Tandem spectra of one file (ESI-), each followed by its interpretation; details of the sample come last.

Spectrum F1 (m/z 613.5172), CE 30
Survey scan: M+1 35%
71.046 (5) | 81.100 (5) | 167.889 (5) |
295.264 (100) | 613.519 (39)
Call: Ion formula C38H70NaO4-; adduct and structure open. Another ion of the same compound would help confirm this. It comes off at 351 s.
Fragment ions: 613.519: C38H70NaO4- precursor; 295.264: C19H35O2-

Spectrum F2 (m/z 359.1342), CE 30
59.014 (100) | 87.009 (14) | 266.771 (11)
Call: Ion formula C16H23O9-; adduct and structure open. It comes off at 351 s.
Fragment ions: 87.009: C3H3O3-; 59.014: C2H3O2-

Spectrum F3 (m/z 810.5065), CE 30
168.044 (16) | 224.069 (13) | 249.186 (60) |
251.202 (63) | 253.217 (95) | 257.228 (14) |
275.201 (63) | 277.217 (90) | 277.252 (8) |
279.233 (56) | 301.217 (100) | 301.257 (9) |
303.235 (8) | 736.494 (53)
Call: C47H73NO8P-; most likely C47H74NO8P as [M-H]-. No structure assigned. It comes off at 413 s.
Fragment ions: 301.217: C20H29O2-; 279.233: C18H31O2-; 277.217: C18H29O2-; 275.201: C18H27O2-; 257.228: C19H29-; 253.217: C16H29O2-; 251.202: C16H27O2-; 249.186: C16H25O2-; 224.069: C7H15NO5P-; 168.044: C4H11NO4P-
Ranked candidates for C47H74NO8P [M-H]-: 0.30 CCC=CCC=CCC=CCC=CCC=CCCCC(=O)OCC(COP(=O)(O)OCCN(C)C)OC(=O)CCCC=CCC=CCC=CCC=CCC=CCC; 0.05 CCC=CCC=CCC=CCC=CCC=CCC=CCCC(=O)OC(COC(=O)CCCCC=CCC=CCC=CCC=CCC)COP(=O)(O)OCCN(C)C; 0.04 CCC=CCC=CCC=CCC=CCC=CCC=CCCC(=O)OCC(COP(=O)(O)OCCN(C)C)OC(=O)CCCCC=CCC=CCC=CCC=CCC; 0.61 none of these

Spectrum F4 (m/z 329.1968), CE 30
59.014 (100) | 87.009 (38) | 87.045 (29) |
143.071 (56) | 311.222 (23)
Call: Ion formula C17H29O6-; adduct and structure open. It comes off at 380 s.
Fragment ions: 143.071: C7H11O3-; 87.045: C4H7O2-; 87.009: C3H3O3-; 59.014: C2H3O2-

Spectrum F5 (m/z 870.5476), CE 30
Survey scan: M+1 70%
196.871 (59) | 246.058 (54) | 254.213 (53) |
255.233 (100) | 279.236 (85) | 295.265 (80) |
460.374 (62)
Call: Unknown. It comes off at 334 s.

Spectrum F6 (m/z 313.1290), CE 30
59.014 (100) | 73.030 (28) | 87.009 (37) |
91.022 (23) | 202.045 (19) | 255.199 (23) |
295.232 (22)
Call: Ion formula C15H21O7-; adduct and structure open. Another ion of the same compound would help confirm this. It comes off at 425 s.
Fragment ions: 87.009: C3H3O3-; 73.030: C3H5O2-; 59.014: C2H3O2-

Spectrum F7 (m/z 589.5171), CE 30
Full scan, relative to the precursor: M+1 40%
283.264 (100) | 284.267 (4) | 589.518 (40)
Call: Ion formula C36H70NaO4-; adduct and structure open. Another ion of the same compound would help confirm this. It comes off at 374 s.
Fragment ions: 589.518: C36H70NaO4- precursor; 283.264: C18H35O2-

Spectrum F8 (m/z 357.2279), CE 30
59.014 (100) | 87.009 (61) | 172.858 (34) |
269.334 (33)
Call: Ion formula C19H33O6-; adduct and structure open. It comes off at 366 s.
Fragment ions: 87.009: C3H3O3-; 59.014: C2H3O2-

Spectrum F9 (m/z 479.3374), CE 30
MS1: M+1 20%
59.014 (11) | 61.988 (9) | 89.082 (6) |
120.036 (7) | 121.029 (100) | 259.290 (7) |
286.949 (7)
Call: Ion formula C28H47O6-; adduct and structure open. It comes off at 323 s.
Fragment ions: 121.029: C7H5O2-; 59.014: C2H3O2-

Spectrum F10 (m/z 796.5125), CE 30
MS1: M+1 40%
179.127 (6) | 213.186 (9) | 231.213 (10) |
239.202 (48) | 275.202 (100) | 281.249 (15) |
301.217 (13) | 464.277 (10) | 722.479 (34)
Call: Level 3: PC 15:1_18:4 | C41H72NO8P | [M+CH3COO]-. It comes off at 388 s.
Fragment ions: 464.277: C26H40O7-•; 301.217: C20H29O2-; 281.249: C18H33O2-; 275.202: C18H27O2-; 239.202: C15H27O2-; 231.213: C17H27-; 213.186: C13H25O2-

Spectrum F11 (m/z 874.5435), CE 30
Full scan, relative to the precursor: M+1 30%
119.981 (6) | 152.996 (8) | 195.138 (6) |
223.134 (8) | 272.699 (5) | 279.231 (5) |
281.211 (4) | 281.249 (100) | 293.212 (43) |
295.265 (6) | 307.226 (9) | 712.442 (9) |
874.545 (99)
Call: Unassigned. It comes off at 351 s.

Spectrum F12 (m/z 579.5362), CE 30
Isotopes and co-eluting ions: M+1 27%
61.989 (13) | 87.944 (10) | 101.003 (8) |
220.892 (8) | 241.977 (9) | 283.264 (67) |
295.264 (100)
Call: Ion formula C37H71O4-; adduct and structure open. It comes off at 349 s.
Fragment ions: 295.264: C19H35O2-; 283.264: C18H35O2-

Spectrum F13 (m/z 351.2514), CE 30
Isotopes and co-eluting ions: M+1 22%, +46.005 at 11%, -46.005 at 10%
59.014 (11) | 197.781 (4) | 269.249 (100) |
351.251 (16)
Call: Ion formula C19H36NaO4-; adduct and structure open. Another ion of the same compound would help confirm this. It comes off at 317 s.
Fragment ions: 351.251: C19H36NaO4- precursor; 269.249: C17H33O2- (loss of C2H3NaO2); 59.014: C2H3O2-

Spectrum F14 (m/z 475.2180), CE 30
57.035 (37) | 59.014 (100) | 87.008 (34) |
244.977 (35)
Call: Ion formula C22H35O11-; adduct and structure open. It comes off at 314 s.
Fragment ions: 87.008: C3H3O3-; 59.014: C2H3O2-; 57.035: C3H5O-

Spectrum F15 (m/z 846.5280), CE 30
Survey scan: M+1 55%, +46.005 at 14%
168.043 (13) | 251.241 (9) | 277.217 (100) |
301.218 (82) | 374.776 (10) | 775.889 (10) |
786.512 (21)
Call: [M+HCOO]- of PC 18:3_20:5, C46H76NO8P (rule-based lipid annotation). Chain lengths come from the fragments; sn-positions and double-bond positions are open. It comes off at 423 s.
Fragment ions: 301.218: C20H29O2-; 277.217: C18H29O2-; 168.043: C4H11NO4P-

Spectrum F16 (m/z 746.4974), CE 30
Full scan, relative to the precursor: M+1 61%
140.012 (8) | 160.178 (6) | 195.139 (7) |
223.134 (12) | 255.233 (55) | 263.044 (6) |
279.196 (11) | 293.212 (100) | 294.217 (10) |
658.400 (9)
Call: [M-H]- of PE 34:2;O2, C39H74NO10P. It comes off at 372 s.
Fragment ions: 293.212: C18H29O3-; 279.196: C17H27O3-; 255.233: C16H31O2-; 223.134: C13H19O3-; 195.139: C12H19O2-; 140.012: C2H7NO4P-

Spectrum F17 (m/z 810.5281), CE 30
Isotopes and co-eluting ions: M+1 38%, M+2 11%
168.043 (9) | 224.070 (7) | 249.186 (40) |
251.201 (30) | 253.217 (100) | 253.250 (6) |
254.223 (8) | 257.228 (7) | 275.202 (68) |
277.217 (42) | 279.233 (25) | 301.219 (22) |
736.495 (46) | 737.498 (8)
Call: Fragments are those of a phosphatidylcholine. Mass fits PC 34:5, C42H74NO8P, as [M+CH3COO]-. Sum composition; the individual chains are not resolved. It comes off at 416 s.
Fragment ions: 279.233: C18H31O2-; 277.217: C18H29O2-; 275.202: C18H27O2-; 257.228: C19H29-; 253.217: C16H29O2-; 251.201: C16H27O2-; 249.186: C16H25O2-; 224.070: C7H15NO5P-; 168.043: C4H11NO4P-

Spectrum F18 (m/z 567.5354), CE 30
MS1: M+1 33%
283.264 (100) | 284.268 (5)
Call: Ion formula C36H71O4-; adduct and structure open. It comes off at 373 s.
Fragment ions: 283.264: C18H35O2-

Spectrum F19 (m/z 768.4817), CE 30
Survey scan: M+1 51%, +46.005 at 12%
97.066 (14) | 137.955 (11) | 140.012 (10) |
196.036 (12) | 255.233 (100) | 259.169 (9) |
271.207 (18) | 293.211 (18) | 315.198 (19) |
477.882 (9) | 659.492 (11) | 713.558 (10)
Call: C41H71NO10P-; most likely C41H72NO10P as [M-H]-. No structure assigned. Class: Glycerophospholipids. It comes off at 340 s.
Fragment ions: 315.198: C23H25N-•; 271.207: C19H27O-; 259.169: C17H23O2-; 255.233: C16H31O2-; 140.012: C2H7NO4P-; 97.066: C6H9O-
Ranked candidates for C41H72NO10P [M-H]-: 0.19 CCCCCCCCCCCCCCCC(=O)OCC(COP(=O)(O)OCCN)OC(=O)CCCC=CCC1C=CC(=O)C1C=CC(O)CCCCC; 0.81 none of these

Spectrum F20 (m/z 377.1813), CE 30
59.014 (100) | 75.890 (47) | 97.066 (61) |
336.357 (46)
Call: Ion formula C17H29O9-; adduct and structure open. It comes off at 427 s.
Fragment ions: 97.066: C6H9O-; 59.014: C2H3O2-

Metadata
Sample origin: Caenorhabditis elegans
MS platform: Thermo Orbitrap ID-X Tribrid
This injection: method: negative mode lipidomics, C18; time: day 1 adult; genotype: osm-8(dr170) ptr-23(dr180) double mutant; medium: NGM plates with OP50, 51 mM NaCl; material: whole worms (day 1 adults); sample source: C.Elegans tissue
Title: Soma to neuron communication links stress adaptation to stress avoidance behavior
